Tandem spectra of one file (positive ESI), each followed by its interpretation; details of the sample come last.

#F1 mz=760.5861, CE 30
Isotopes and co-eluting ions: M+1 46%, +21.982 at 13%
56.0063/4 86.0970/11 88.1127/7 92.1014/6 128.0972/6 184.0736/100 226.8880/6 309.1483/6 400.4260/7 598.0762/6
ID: Fragments are those of a phosphatidylcholine. Mass fits PC 34:1, C42H82NO8P, as [M+H]+. Only the total of carbons and double bonds is known. RT = 4.3 min.
Peak formulas, by exact mass: 86.0970 = C5H12N+; 88.1127 = C5H14N+; 184.0736 = C5H15NO4P+; 309.1483 = C13H26O6P+

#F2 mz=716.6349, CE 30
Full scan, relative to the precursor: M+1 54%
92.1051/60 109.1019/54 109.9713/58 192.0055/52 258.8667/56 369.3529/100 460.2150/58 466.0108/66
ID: Fragments are those of a cholesteryl ester. Mass fits CE 22:5, C49H78O2, as [M+NH4]+. Double-bond position and branching are not determined. RT = 4.3 min.
Peak formulas, by exact mass: 109.1019 = C8H13+; 369.3529 = C27H45+

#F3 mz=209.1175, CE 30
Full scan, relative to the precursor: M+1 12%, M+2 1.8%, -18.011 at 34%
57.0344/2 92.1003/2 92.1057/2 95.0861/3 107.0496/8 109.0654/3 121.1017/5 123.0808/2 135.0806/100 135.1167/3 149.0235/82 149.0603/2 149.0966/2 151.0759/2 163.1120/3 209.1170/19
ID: Ion formula C12H17O3+; adduct and structure open. Possibly formed in the source. RT = 4.5 min.
Peak formulas, by exact mass: 107.0496 = C7H7O+; 121.1017 = C9H13+ (loss of C3H4O3); 135.0806 = C9H11O+ (loss of C3H6O2); 209.1170 = precursor

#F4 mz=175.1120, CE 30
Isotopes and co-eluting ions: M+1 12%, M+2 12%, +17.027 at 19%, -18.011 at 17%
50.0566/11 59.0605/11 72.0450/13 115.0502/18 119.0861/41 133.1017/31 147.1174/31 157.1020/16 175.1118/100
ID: Ion formula C12H15O+; adduct and structure open. RT = 4.5 min.
Peak formulas, by exact mass: 119.0861 = C9H11+ (loss of C3H4O); 133.1017 = C10H13+ (loss of C2H2O); 147.1174 = C11H15+ (loss of CO); 157.1020 = C12H13+ (loss of H2O); 175.1118 = precursor

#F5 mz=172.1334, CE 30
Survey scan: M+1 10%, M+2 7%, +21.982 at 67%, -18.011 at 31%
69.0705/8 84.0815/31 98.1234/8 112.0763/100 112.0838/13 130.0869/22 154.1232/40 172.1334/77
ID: Ion C9H18NO2+, likely [M+H]+ of C9H17NO2; structure open. RT = 4.7 min.
Peak formulas, by exact mass: 69.0705 = C5H9+; 84.0815 = C5H10N+ (loss of C4H8O2); 112.0763 = C6H10NO+ (loss of C3H8O); 130.0869 = C6H12NO2+ (loss of C3H6); 154.1232 = C9H16NO+ (loss of H2O); 172.1334 = precursor

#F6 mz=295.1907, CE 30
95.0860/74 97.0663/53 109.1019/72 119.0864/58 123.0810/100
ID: Ion formula C17H27O4+; adduct and structure open. RT = 4.7 min.
Peak formulas, by exact mass: 95.0860 = C7H11+; 97.0663 = C6H9O+; 109.1019 = C8H13+; 119.0864 = C9H11+; 123.0810 = C8H11O+

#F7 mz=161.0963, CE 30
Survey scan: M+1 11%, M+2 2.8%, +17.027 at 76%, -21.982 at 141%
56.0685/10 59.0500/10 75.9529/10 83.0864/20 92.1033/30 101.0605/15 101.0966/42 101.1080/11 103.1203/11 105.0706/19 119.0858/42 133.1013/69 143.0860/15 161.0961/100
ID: Ion formula C11H13O+; adduct and structure open. RT = 4.7 min.
Peak formulas, by exact mass: 59.0500 = C3H7O+; 105.0706 = C8H9+ (loss of C3H4O); 119.0858 = C9H11+ (loss of C2H2O); 133.1013 = C10H13+ (loss of CO); 143.0860 = C11H11+ (loss of H2O); 161.0961 = precursor

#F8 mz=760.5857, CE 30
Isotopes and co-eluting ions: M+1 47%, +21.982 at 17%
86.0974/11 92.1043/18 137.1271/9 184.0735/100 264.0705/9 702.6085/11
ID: phosphatidylcholine; PC 34:1; C42H82NO8P; [M+H]+. RT = 4.8 min.
Peak formulas, by exact mass: 86.0974 = C5H12N+; 184.0735 = C5H15NO4P+

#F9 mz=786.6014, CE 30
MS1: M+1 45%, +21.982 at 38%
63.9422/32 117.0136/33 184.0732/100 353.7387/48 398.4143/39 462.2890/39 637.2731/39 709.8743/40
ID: Lipid: PC 36:2 (C44H84NO8P, [M+H]+). Sum composition; the individual chains are not resolved. RT = 4.8 min.
Peak formulas, by exact mass: 184.0732 = C9H12O4+•

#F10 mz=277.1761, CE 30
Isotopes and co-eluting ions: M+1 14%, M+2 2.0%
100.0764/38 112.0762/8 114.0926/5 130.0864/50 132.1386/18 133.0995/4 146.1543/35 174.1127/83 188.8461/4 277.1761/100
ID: Ion C12H25N2O5+, likely [M+H]+ of C12H24N2O5; structure open. RT = 4.9 min.
Peak formulas, by exact mass: 100.0764 = C5H10NO+; 112.0762 = C6H10NO+; 114.0926 = C6H12NO+; 130.0864 = C6H12NO2+; 132.1386 = C7H18NO+; 146.1543 = C8H20NO+; 174.1127 = C8H16NO3+; 277.1761 = precursor

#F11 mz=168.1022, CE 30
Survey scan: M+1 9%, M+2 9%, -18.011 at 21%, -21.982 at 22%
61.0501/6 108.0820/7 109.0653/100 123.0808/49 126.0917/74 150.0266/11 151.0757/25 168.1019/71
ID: Ion C9H14NO2+, likely [M+H]+ of C9H13NO2; structure open. RT = 4.9 min.
Peak formulas, by exact mass: 108.0820 = C7H10N+ (loss of C2H4O2); 109.0653 = C7H9O+ (loss of C2H5NO); 123.0808 = C8H11O+ (loss of CH3NO); 126.0917 = C7H12NO+ (loss of C2H2O); 151.0757 = C9H11O2+ (loss of NH3); 168.1019 = precursor
Possible structures (probability): Azaspirodecanedione, O=C1CC2(CCCC2)CC(=O)N1 as [M+H]+ (30%); p-Tolyl acetate, CC(=O)Oc1ccc(C)cc1 as [M+NH4]+ (12%); o-Tolyl acetate, CC(=O)Oc1ccccc1C as [M+NH4]+ (4%); other (54%)

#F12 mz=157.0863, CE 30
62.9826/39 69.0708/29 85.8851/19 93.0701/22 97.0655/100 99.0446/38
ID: Ion formula C8H13O3+; adduct and structure open. RT = 4.9 min.
Peak formulas, by exact mass: 69.0708 = C5H9+ (loss of C3H4O3); 93.0701 = C7H9+ (loss of CH2O2 + H2O); 97.0655 = C6H9O+ (loss of C2H4O2); 99.0446 = C5H7O2+ (loss of C3H6O)
Possible structures for C8H12O3 [M+H]+ (probability): 6-(2-oxopropyl)oxan-2-one, CC(=O)CC1CCCC(=O)O1 (6%); octane-2,4,7-trione, CC(=O)CCC(=O)CC(C)=O (6%); other (88%)

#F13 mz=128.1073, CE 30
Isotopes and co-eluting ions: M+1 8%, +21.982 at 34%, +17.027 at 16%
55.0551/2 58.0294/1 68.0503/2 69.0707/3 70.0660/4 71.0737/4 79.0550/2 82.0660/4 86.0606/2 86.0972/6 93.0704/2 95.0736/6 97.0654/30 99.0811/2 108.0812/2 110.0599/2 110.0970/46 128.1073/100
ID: Ion C7H14NO+, likely [M+H]+ of C7H13NO; structure open. RT = 4.9 min.
Peak formulas, by exact mass: 55.0551 = C4H7+ (loss of C3H7NO); 68.0503 = C4H6N+ (loss of C3H8O); 69.0707 = C5H9+ (loss of C2H5NO); 70.0660 = C4H8N+ (loss of C3H6O); 79.0550 = C6H7+ (loss of CH7NO); 82.0660 = C5H8N+ (loss of C2H6O); 86.0972 = C5H12N+ (loss of C2H2O); 93.0704 = C7H9+ (loss of H2O + NH3); 97.0654 = C6H9O+ (loss of CH5N); 110.0970 = C7H12N+ (loss of H2O); 128.1073 = precursor
Possible structures for C7H13NO [M+H]+ (probability): 5-methyliminohexan-2-one, CN=C(C)CCC(C)=O (21%); other (79%)

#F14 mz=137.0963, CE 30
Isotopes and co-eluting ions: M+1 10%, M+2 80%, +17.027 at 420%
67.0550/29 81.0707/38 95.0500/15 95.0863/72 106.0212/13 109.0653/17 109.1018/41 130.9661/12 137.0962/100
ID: Ion formula C9H13O+; adduct and structure open. RT = 5.0 min.
Peak formulas, by exact mass: 67.0550 = C5H7+ (loss of C4H6O); 81.0707 = C6H9+ (loss of C3H4O); 95.0500 = C6H7O+ (loss of C3H6); 95.0863 = C7H11+ (loss of C2H2O); 109.0653 = C7H9O+ (loss of C2H4); 109.1018 = C8H13+ (loss of CO); 137.0962 = precursor
Possible structures for C9H12O [M+H]+ (probability): 4-Ethyl-2-methylphenol, CCc1ccc(O)c(C)c1 (5%); 2-Ethyl-6-methylphenol, CCc1cccc(C)c1O (4%); Cc1ccc(C(C)O)cc1 (4%); 2-Ethyl-4-methylphenol, CCc1cc(C)ccc1O (3%); other (84%)

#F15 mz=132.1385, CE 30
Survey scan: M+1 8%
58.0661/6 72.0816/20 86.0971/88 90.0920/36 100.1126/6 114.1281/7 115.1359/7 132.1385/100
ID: Ion formula C7H18NO+; adduct and structure open. Likely class: Organonitrogen compounds. RT = 5.0 min.
Peak formulas, by exact mass: 58.0661 = C3H8N+ (loss of C4H10O); 72.0816 = C4H10N+ (loss of C3H8O); 86.0971 = C5H12N+ (loss of C2H6O); 90.0920 = C4H12NO+ (loss of C3H6); 100.1126 = C6H14N+ (loss of CH4O); 114.1281 = C7H16N+ (loss of H2O); 132.1385 = precursor

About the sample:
Species: Homo sapiens
MS platform: Thermo Q Exactive Orbitrap
Extract: methanol
Material: melanoma cells
Strain: A375
Method: positive ion mode, C18 reversed phase
This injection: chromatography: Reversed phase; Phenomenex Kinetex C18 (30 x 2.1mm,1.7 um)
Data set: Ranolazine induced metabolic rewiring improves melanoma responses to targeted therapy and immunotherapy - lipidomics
